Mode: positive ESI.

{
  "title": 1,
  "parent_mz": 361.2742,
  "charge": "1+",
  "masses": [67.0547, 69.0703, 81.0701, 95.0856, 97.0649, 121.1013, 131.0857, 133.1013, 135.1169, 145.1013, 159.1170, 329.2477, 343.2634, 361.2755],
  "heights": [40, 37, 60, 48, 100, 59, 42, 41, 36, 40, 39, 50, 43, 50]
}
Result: Composition C23H37O3+; not identified further. Eluted at 7.3 min.
Annotated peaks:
- 361.2755 precursor
- 343.2634 C23H35O2+ (H2O lost)
- 329.2477 C22H33O2+ (CH4O lost)
- 97.0649 C6H9O+
- 95.0856 C7H11+
- 81.0701 C6H9+
- 69.0703 C5H9+
- 67.0547 C5H7+

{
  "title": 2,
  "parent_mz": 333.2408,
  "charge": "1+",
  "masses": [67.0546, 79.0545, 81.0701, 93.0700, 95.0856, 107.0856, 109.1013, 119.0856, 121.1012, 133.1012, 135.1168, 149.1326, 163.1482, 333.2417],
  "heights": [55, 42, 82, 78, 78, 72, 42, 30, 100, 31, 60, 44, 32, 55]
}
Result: Composition C21H33O3+; not identified further. Eluted at 7.1 min.
Annotated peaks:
- 333.2417 precursor
- 163.1482 C12H19+
- 149.1326 C11H17+
- 119.0856 C9H11+
- 109.1013 C8H13+
- 107.0856 C8H11+
- 95.0856 C7H11+
- 93.0700 C7H9+
- 81.0701 C6H9+
- 79.0545 C6H7+
- 67.0546 C5H7+

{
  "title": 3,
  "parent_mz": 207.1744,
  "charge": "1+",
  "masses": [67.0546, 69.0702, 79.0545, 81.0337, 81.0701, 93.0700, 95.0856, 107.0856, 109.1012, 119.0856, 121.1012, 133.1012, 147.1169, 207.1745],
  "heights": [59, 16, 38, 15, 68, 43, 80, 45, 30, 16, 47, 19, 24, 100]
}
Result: Composition C14H23O+; not identified further. Eluted at 7.2 min.
Annotated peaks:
- 207.1745 precursor
- 119.0856 C9H11+ (C5H12O lost)
- 109.1012 C8H13+ (C6H10O lost)
- 107.0856 C8H11+
- 95.0856 C7H11+
- 93.0700 C7H9+
- 81.0701 C6H9+
- 81.0337 C5H5O+
- 79.0545 C6H7+
- 69.0702 C5H9+
- 67.0546 C5H7+

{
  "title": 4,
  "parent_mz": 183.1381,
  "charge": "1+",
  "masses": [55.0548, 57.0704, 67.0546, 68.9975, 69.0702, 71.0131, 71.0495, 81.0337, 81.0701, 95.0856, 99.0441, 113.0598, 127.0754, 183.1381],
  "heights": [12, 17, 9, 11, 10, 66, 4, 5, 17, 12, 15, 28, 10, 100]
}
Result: Composition C11H19O2+; not identified further. Eluted at 6.9 min.
Annotated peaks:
- 183.1381 precursor
- 127.0754 C7H11O2+ (C4H8 lost)
- 113.0598 C6H9O2+ (C5H10 lost)
- 99.0441 C5H7O2+ (C6H12 lost)
- 95.0856 C7H11+ (C4H8O2 lost)
- 81.0701 C6H9+
- 81.0337 C5H5O+
- 71.0495 C4H7O+
- 71.0131 C3H3O2+
- 69.0702 C5H9+
- 68.9975 C3HO2+
- 67.0546 C5H7+
- 57.0704 C4H9+
- 55.0548 C4H7+

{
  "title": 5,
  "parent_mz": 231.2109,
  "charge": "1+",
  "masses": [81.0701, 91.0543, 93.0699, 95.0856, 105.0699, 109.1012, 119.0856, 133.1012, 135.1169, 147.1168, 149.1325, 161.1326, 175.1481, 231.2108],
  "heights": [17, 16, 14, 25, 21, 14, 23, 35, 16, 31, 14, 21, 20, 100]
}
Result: Composition C17H27+; not identified further. Eluted at 6.9 min.
Annotated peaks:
- 231.2108 precursor
- 175.1481 C13H19+ (C4H8 lost)
- 161.1326 C12H17+ (C5H10 lost)
- 149.1325 C11H17+ (C6H10 lost)
- 119.0856 C9H11+
- 109.1012 C8H13+
- 105.0699 C8H9+
- 95.0856 C7H11+
- 93.0699 C7H9+
- 91.0543 C7H7+
- 81.0701 C6H9+

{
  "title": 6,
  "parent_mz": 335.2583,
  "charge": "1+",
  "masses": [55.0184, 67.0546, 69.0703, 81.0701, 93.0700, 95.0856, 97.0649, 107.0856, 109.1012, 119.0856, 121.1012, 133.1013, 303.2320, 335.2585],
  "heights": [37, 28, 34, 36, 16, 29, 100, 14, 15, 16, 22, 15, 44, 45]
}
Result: Composition C21H35O3+; not identified further. Eluted at 7.0 min.
Annotated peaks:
- 335.2585 precursor
- 303.2320 C20H31O2+ (CH4O lost)
- 119.0856 C9H11+
- 109.1012 C8H13+
- 107.0856 C8H11+
- 97.0649 C6H9O+
- 95.0856 C7H11+
- 93.0700 C7H9+
- 81.0701 C6H9+
- 69.0703 C5H9+
- 67.0546 C5H7+
- 55.0184 C3H3O+

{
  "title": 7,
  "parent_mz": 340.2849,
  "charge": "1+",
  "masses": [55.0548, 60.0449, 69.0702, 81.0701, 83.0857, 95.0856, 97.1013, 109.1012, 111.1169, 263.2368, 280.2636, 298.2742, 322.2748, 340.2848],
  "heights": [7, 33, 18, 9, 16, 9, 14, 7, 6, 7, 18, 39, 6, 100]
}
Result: Ion C20H38NO3+, likely [M+H]+ of C20H37NO3; structure open. Eluted at 7.2 min.
Annotated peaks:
- 340.2848 precursor
- 322.2748 C20H36NO2+ (H2O lost)
- 298.2742 C18H36NO2+ (C2H2O lost)
- 280.2636 C18H34NO+ (C2H4O2 lost)
- 263.2368 C18H31O+ (C2H7NO2 lost)
- 111.1169 C8H15+
- 109.1012 C8H13+
- 97.1013 C7H13+
- 95.0856 C7H11+
- 83.0857 C6H11+
- 81.0701 C6H9+
- 69.0702 C5H9+
- 60.0449 C2H6NO+
- 55.0548 C4H7+

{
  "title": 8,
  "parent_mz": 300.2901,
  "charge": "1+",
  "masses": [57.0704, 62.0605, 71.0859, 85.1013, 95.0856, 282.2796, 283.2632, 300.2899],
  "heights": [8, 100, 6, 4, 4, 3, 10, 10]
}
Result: C18H37NO2, seen as [M+H]+. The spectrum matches Palmitoylethanolamide, C(CO)NC(=O)CCCCCCCCCCCCCCC (MSI level 2). In shorthand, NAE 16:0. Chain, branch and double-bond positions are not determined. Eluted at 7.3 min.
Annotated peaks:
- 300.2899 precursor
- 283.2632 C18H35O2+ (NH3 lost)
- 282.2796 C18H36NO+ (H2O lost)
- 95.0856 C7H11+
- 85.1013 C6H13+
- 71.0859 C5H11+
- 62.0605 C2H8NO+
- 57.0704 C4H9+

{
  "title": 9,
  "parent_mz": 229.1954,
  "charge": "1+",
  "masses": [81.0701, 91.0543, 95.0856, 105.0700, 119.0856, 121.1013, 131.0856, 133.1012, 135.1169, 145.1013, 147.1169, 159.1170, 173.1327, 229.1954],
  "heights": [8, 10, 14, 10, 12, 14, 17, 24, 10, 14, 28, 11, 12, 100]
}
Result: Composition C17H25+; not identified further. Eluted at 6.9 min.
Annotated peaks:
- 229.1954 precursor
- 173.1327 C13H17+ (C4H8 lost)
- 119.0856 C9H11+
- 105.0700 C8H9+
- 95.0856 C7H11+
- 91.0543 C7H7+
- 81.0701 C6H9+

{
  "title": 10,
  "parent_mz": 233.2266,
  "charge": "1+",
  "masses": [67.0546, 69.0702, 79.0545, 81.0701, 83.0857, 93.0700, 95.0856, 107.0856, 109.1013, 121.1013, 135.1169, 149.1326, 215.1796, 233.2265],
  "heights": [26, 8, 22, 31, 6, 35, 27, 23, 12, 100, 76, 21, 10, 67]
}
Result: Composition C17H29+; not identified further. Eluted at 7.2 min.
Annotated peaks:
- 233.2265 precursor
- 149.1326 C11H17+ (C6H12 lost)
- 109.1013 C8H13+
- 107.0856 C8H11+
- 95.0856 C7H11+
- 93.0700 C7H9+
- 83.0857 C6H11+
- 81.0701 C6H9+
- 79.0545 C6H7+
- 69.0702 C5H9+
- 67.0546 C5H7+

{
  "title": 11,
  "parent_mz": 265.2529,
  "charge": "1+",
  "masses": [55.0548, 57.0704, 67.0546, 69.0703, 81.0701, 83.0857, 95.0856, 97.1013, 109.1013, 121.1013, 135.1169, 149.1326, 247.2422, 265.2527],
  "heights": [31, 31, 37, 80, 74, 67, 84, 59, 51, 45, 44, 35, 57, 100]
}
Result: Composition C18H33O+; not identified further. Eluted at 6.9 min.
Annotated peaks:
- 265.2527 precursor
- 247.2422 C18H31+ (H2O lost)
- 149.1326 C11H17+
- 109.1013 C8H13+
- 97.1013 C7H13+
- 95.0856 C7H11+
- 83.0857 C6H11+
- 81.0701 C6H9+
- 69.0703 C5H9+
- 67.0546 C5H7+
- 57.0704 C4H9+
- 55.0548 C4H7+

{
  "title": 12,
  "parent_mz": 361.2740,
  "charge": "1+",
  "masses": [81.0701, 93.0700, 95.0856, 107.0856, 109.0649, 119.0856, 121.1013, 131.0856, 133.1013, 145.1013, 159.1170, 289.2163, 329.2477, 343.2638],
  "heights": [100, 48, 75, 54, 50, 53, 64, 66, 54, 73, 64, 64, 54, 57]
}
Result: Composition C23H37O3+; not identified further. Eluted at 6.9 min.
Annotated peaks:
- 343.2638 C23H35O2+ (H2O lost)
- 329.2477 C22H33O2+ (CH4O lost)
- 289.2163 C19H29O2+ (C4H8O lost)
- 119.0856 C9H11+
- 109.0649 C7H9O+
- 107.0856 C8H11+
- 95.0856 C7H11+
- 93.0700 C7H9+
- 81.0701 C6H9+

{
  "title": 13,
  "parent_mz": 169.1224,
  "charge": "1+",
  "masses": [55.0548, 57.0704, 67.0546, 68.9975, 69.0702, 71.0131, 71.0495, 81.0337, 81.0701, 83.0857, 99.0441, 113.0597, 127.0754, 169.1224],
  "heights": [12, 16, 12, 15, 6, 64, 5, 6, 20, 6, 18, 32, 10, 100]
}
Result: Composition C10H17O2+; not identified further. Eluted at 7.1 min.
Annotated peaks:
- 169.1224 precursor
- 127.0754 C7H11O2+ (C3H6 lost)
- 113.0597 C6H9O2+ (C4H8 lost)
- 99.0441 C5H7O2+ (C5H10 lost)
- 83.0857 C6H11+ (C4H6O2 lost)
- 81.0701 C6H9+ (C4H8O2 lost)
- 81.0337 C5H5O+ (C5H12O lost)
- 71.0495 C4H7O+ (C6H10O lost)
- 71.0131 C3H3O2+ (C7H14 lost)
- 69.0702 C5H9+
- 68.9975 C3HO2+
- 67.0546 C5H7+
- 57.0704 C4H9+
- 55.0548 C4H7+

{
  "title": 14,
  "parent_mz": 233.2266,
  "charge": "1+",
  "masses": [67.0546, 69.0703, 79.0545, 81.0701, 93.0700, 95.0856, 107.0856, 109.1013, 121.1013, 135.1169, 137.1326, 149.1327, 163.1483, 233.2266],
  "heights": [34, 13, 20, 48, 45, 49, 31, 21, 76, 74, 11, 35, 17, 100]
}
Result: Composition C17H29+; not identified further. Eluted at 6.8 min.
Annotated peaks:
- 233.2266 precursor
- 163.1483 C12H19+ (C5H10 lost)
- 149.1327 C11H17+ (C6H12 lost)
- 137.1326 C10H17+ (C7H12 lost)
- 109.1013 C8H13+
- 107.0856 C8H11+
- 95.0856 C7H11+
- 93.0700 C7H9+
- 81.0701 C6H9+
- 79.0545 C6H7+
- 69.0703 C5H9+
- 67.0546 C5H7+

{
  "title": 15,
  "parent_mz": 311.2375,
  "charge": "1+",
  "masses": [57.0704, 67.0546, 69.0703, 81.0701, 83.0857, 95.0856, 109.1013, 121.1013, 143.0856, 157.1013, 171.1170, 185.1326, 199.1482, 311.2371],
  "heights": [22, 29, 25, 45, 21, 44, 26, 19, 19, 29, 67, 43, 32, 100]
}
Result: Composition C22H31O+; not identified further. Eluted at 6.9 min.
Annotated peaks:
- 311.2371 precursor
- 199.1482 C15H19+
- 185.1326 C14H17+
- 171.1170 C13H15+
- 157.1013 C12H13+
- 143.0856 C11H11+
- 109.1013 C8H13+
- 95.0856 C7H11+
- 83.0857 C6H11+
- 81.0701 C6H9+
- 69.0703 C5H9+
- 67.0546 C5H7+
- 57.0704 C4H9+

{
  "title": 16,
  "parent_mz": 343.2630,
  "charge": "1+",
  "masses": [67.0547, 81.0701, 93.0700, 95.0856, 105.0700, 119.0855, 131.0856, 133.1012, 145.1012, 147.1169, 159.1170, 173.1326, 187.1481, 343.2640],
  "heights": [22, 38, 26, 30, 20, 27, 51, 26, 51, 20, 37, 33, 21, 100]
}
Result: Composition C23H35O2+; not identified further. Eluted at 7.1 min.
Annotated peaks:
- 343.2640 precursor
- 187.1481 C14H19+
- 173.1326 C13H17+
- 119.0855 C9H11+
- 105.0700 C8H9+
- 95.0856 C7H11+
- 93.0700 C7H9+
- 81.0701 C6H9+
- 67.0547 C5H7+

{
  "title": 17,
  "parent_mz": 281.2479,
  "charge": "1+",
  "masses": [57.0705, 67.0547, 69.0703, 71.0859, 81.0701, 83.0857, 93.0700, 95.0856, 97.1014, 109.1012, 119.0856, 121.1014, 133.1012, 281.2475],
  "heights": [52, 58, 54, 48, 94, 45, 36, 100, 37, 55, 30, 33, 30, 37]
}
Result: Composition C18H33O2+; not identified further. Eluted at 7.3 min.
Annotated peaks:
- 281.2475 precursor
- 119.0856 C9H11+
- 109.1012 C8H13+
- 97.1014 C7H13+
- 95.0856 C7H11+
- 93.0700 C7H9+
- 83.0857 C6H11+
- 81.0701 C6H9+
- 71.0859 C5H11+
- 69.0703 C5H9+
- 67.0547 C5H7+
- 57.0705 C4H9+

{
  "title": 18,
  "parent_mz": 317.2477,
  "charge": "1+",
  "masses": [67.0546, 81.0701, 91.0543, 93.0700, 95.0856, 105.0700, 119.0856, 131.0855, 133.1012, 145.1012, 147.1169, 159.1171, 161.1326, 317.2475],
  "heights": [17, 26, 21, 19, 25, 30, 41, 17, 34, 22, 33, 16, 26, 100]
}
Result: Composition C21H33O2+; not identified further. Eluted at 7.1 min.
Annotated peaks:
- 317.2475 precursor
- 161.1326 C12H17+
- 119.0856 C9H11+
- 105.0700 C8H9+
- 95.0856 C7H11+
- 93.0700 C7H9+
- 91.0543 C7H7+
- 81.0701 C6H9+
- 67.0546 C5H7+

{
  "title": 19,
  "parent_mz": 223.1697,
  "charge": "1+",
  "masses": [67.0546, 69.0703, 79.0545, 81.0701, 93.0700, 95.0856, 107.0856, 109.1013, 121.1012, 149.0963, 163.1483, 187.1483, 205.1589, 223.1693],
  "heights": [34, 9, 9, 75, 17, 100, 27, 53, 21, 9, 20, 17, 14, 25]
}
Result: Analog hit: FA 18:3 | [M+H]+ | delta -56.0626 | -C4H8. (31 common, 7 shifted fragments) That gives C14H22O2 ([M+H]+). Suggests C4H8 fewer (shorter chain). Treat the relationship as a lead only. Eluted at 6.8 min.
Annotated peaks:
- 223.1693 precursor
- 205.1589 C14H21O+ (H2O lost)
- 187.1483 C14H19+ (2 H2O lost)
- 163.1483 C12H19+ (C2H4O2 lost)
- 149.0963 C10H13O+ (C4H10O lost)
- 109.1013 C8H13+
- 107.0856 C8H11+
- 95.0856 C7H11+
- 93.0700 C7H9+
- 81.0701 C6H9+
- 79.0545 C6H7+
- 69.0703 C5H9+
- 67.0546 C5H7+

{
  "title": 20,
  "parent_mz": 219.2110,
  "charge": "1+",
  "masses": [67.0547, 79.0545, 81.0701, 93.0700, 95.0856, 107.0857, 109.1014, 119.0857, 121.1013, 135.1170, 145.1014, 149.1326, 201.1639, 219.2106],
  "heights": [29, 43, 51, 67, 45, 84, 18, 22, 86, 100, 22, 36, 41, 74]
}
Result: Composition C16H27+; not identified further. Eluted at 6.9 min.
Annotated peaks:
- 219.2106 precursor
- 149.1326 C11H17+ (C5H10 lost)
- 119.0857 C9H11+
- 109.1014 C8H13+
- 107.0857 C8H11+
- 95.0856 C7H11+
- 93.0700 C7H9+
- 81.0701 C6H9+
- 79.0545 C6H7+
- 67.0547 C5H7+

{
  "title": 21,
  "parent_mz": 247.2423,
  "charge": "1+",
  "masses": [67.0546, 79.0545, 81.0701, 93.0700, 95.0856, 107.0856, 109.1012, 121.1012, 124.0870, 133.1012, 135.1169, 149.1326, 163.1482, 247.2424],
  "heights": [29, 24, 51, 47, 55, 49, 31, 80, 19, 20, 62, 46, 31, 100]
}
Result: Composition C18H31+; not identified further. Eluted at 6.9 min.
Annotated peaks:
- 247.2424 precursor
- 163.1482 C12H19+ (C6H12 lost)
- 149.1326 C11H17+ (C7H14 lost)
- 109.1012 C8H13+
- 107.0856 C8H11+
- 95.0856 C7H11+
- 93.0700 C7H9+
- 81.0701 C6H9+
- 79.0545 C6H7+
- 67.0546 C5H7+

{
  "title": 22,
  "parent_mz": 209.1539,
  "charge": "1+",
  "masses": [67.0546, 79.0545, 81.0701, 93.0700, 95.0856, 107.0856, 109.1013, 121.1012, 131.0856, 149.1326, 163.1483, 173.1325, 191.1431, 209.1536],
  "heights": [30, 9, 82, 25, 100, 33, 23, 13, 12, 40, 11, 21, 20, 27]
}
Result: Composition C13H21O2+; not identified further. Eluted at 6.8 min.
Annotated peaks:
- 209.1536 precursor
- 191.1431 C13H19O+ (H2O lost)
- 173.1325 C13H17+ (2 H2O lost)
- 163.1483 C12H19+ (CH2O2 lost)
- 149.1326 C11H17+ (C2H4O2 lost)
- 109.1013 C8H13+
- 107.0856 C8H11+
- 95.0856 C7H11+
- 93.0700 C7H9+
- 81.0701 C6H9+
- 79.0545 C6H7+
- 67.0546 C5H7+

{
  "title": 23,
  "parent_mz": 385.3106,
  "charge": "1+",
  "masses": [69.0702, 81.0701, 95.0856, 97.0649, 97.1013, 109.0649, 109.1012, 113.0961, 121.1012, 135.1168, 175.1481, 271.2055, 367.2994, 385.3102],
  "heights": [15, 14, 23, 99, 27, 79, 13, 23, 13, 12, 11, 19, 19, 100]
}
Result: Composition C26H41O2+; not identified further. Eluted at 7.3 min.
Annotated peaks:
- 385.3102 precursor
- 367.2994 C26H39O+ (H2O lost)
- 271.2055 C19H27O+
- 175.1481 C13H19+
- 113.0961 C7H13O+
- 109.1012 C8H13+
- 109.0649 C7H9O+
- 97.1013 C7H13+
- 97.0649 C6H9O+
- 95.0856 C7H11+
- 81.0701 C6H9+
- 69.0702 C5H9+

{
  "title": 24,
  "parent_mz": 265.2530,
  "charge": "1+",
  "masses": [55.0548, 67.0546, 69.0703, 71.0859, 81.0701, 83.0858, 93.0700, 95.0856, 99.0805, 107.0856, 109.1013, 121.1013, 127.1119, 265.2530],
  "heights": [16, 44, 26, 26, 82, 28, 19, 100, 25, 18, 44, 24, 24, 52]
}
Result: Composition C18H33O+; not identified further. Class: Fatty Acyls. Eluted at 7.3 min.
Annotated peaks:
- 265.2530 precursor
- 127.1119 C8H15O+
- 109.1013 C8H13+
- 107.0856 C8H11+
- 99.0805 C6H11O+
- 95.0856 C7H11+
- 93.0700 C7H9+
- 83.0858 C6H11+
- 81.0701 C6H9+
- 71.0859 C5H11+
- 69.0703 C5H9+
- 67.0546 C5H7+
- 55.0548 C4H7+

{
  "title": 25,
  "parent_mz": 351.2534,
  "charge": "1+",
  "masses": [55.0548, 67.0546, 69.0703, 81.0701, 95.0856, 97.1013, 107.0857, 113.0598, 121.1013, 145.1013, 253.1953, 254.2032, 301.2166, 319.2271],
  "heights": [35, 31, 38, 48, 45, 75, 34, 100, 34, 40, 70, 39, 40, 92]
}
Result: Composition C21H35O4+; not identified further. Eluted at 7.3 min.
Annotated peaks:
- 319.2271 C20H31O3+ (CH4O lost)
- 301.2166 C20H29O2+ (CH6O2 lost)
- 254.2032 C19H26+•
- 253.1953 C19H25+ (C2H10O4 lost)
- 113.0598 C6H9O2+
- 107.0857 C8H11+
- 97.1013 C7H13+
- 95.0856 C7H11+
- 81.0701 C6H9+
- 69.0703 C5H9+
- 67.0546 C5H7+
- 55.0548 C4H7+
Ranked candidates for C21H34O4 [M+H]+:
- Tetrahydrocorticosterone, CC12CC(O)C3C(CCC4CC(O)CCC43C)C1CCC2C(=O)CO 0.12
- none of these 0.88

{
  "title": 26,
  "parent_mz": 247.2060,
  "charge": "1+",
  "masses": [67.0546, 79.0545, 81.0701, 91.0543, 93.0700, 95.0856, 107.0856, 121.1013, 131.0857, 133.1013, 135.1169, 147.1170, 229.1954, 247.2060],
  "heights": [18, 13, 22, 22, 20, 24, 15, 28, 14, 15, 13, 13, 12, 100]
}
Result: Composition C17H27O+; not identified further. Eluted at 6.8 min.
Annotated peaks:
- 247.2060 precursor
- 229.1954 C17H25+ (H2O lost)
- 107.0856 C8H11+
- 95.0856 C7H11+
- 93.0700 C7H9+
- 91.0543 C7H7+
- 81.0701 C6H9+
- 79.0545 C6H7+
- 67.0546 C5H7+

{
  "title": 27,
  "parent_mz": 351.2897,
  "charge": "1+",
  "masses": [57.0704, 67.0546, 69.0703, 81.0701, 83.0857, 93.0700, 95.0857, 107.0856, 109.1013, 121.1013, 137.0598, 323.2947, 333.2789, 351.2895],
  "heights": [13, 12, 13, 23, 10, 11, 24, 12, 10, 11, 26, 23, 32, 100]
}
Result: Level 3: related to FA 18:2;O, with +C4H6 (+54.0470 Da). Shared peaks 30, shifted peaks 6. That gives C22H38O3 ([M+H]+). Treat the relationship as a lead only. Eluted at 6.8 min.
Annotated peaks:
- 351.2895 precursor
- 333.2789 C22H37O2+ (H2O lost)
- 109.1013 C8H13+
- 107.0856 C8H11+
- 95.0857 C7H11+
- 93.0700 C7H9+
- 83.0857 C6H11+
- 81.0701 C6H9+
- 69.0703 C5H9+
- 67.0546 C5H7+
- 57.0704 C4H9+

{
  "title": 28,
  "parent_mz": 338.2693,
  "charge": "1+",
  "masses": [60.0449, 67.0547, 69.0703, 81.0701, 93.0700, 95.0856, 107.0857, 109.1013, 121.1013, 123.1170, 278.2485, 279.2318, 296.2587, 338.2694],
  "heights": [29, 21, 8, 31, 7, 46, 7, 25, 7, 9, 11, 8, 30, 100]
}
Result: Composition C20H36NO3+; not identified further. Eluted at 6.8 min.
Annotated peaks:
- 338.2694 precursor
- 296.2587 C18H34NO2+ (C2H2O lost)
- 279.2318 C18H31O2+ (C2H5NO lost)
- 278.2485 C18H32NO+ (C2H4O2 lost)
- 123.1170 C9H15+
- 109.1013 C8H13+
- 107.0857 C8H11+
- 95.0856 C7H11+
- 93.0700 C7H9+
- 81.0701 C6H9+
- 69.0703 C5H9+
- 67.0547 C5H7+
- 60.0449 C2H6NO+

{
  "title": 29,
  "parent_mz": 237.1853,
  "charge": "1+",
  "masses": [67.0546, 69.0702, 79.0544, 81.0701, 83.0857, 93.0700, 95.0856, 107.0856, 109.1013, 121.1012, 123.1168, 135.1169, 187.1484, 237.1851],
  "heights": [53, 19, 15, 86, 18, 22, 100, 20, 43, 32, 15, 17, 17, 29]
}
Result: Composition C15H25O2+; not identified further. Eluted at 7.1 min.
Annotated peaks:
- 237.1851 precursor
- 187.1484 C14H19+ (CH6O2 lost)
- 123.1168 C9H15+
- 109.1013 C8H13+
- 107.0856 C8H11+
- 95.0856 C7H11+
- 93.0700 C7H9+
- 83.0857 C6H11+
- 81.0701 C6H9+
- 79.0544 C6H7+
- 69.0702 C5H9+
- 67.0546 C5H7+

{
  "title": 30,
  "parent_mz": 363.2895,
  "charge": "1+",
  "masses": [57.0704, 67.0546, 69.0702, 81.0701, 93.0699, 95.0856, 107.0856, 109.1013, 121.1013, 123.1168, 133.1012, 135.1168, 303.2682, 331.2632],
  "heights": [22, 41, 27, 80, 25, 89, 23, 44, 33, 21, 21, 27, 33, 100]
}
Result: Composition C23H39O3+; not identified further. Eluted at 7.0 min.
Annotated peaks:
- 331.2632 C22H35O2+ (CH4O lost)
- 303.2682 C21H35O+ (C2H4O2 lost)
- 123.1168 C9H15+
- 109.1013 C8H13+
- 107.0856 C8H11+
- 95.0856 C7H11+
- 93.0699 C7H9+
- 81.0701 C6H9+
- 69.0702 C5H9+
- 67.0546 C5H7+
- 57.0704 C4H9+

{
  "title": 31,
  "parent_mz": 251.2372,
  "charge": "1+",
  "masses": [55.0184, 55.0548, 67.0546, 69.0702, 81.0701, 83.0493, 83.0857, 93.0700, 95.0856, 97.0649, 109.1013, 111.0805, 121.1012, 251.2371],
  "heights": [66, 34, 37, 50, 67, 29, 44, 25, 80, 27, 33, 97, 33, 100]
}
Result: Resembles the [M+H-H2O]+ spectrum of FA 18:1 (m/z 265.2526); the precursor differs by -CH2. (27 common, 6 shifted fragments) That gives C17H31O+. The scaffold is a hypothesis. Eluted at 6.8 min.
Annotated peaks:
- 251.2371 precursor
- 111.0805 C7H11O+
- 109.1013 C8H13+
- 97.0649 C6H9O+
- 95.0856 C7H11+
- 93.0700 C7H9+
- 83.0857 C6H11+
- 83.0493 C5H7O+
- 81.0701 C6H9+
- 69.0702 C5H9+
- 67.0546 C5H7+
- 55.0548 C4H7+

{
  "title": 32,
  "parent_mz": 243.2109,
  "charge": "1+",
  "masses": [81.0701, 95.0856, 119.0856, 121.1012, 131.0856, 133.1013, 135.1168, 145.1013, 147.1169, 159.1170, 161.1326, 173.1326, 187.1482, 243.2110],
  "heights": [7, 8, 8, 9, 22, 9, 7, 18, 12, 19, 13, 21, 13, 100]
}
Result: Composition C18H27+; not identified further. Eluted at 6.8 min.
Annotated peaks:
- 243.2110 precursor
- 187.1482 C14H19+ (C4H8 lost)
- 173.1326 C13H17+ (C5H10 lost)
- 161.1326 C12H17+ (C6H10 lost)
- 119.0856 C9H11+
- 95.0856 C7H11+
- 81.0701 C6H9+

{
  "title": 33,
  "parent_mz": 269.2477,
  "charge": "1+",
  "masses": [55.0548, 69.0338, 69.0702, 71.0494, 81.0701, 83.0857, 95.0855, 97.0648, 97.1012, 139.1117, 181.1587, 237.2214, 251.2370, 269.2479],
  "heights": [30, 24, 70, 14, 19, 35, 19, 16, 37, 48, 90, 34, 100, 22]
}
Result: Composition C17H33O2+; not identified further. Eluted at 7.0 min.
Annotated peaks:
- 269.2479 precursor
- 251.2370 C17H31O+ (H2O lost)
- 237.2214 C16H29O+ (CH4O lost)
- 181.1587 C12H21O+ (C5H12O lost)
- 139.1117 C9H15O+
- 97.1012 C7H13+
- 97.0648 C6H9O+
- 95.0855 C7H11+
- 83.0857 C6H11+
- 81.0701 C6H9+
- 71.0494 C4H7O+
- 69.0702 C5H9+
- 69.0338 C4H5O+
- 55.0548 C4H7+

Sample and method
Source given for the study: environmental samples
Instrument: Q Exactive
This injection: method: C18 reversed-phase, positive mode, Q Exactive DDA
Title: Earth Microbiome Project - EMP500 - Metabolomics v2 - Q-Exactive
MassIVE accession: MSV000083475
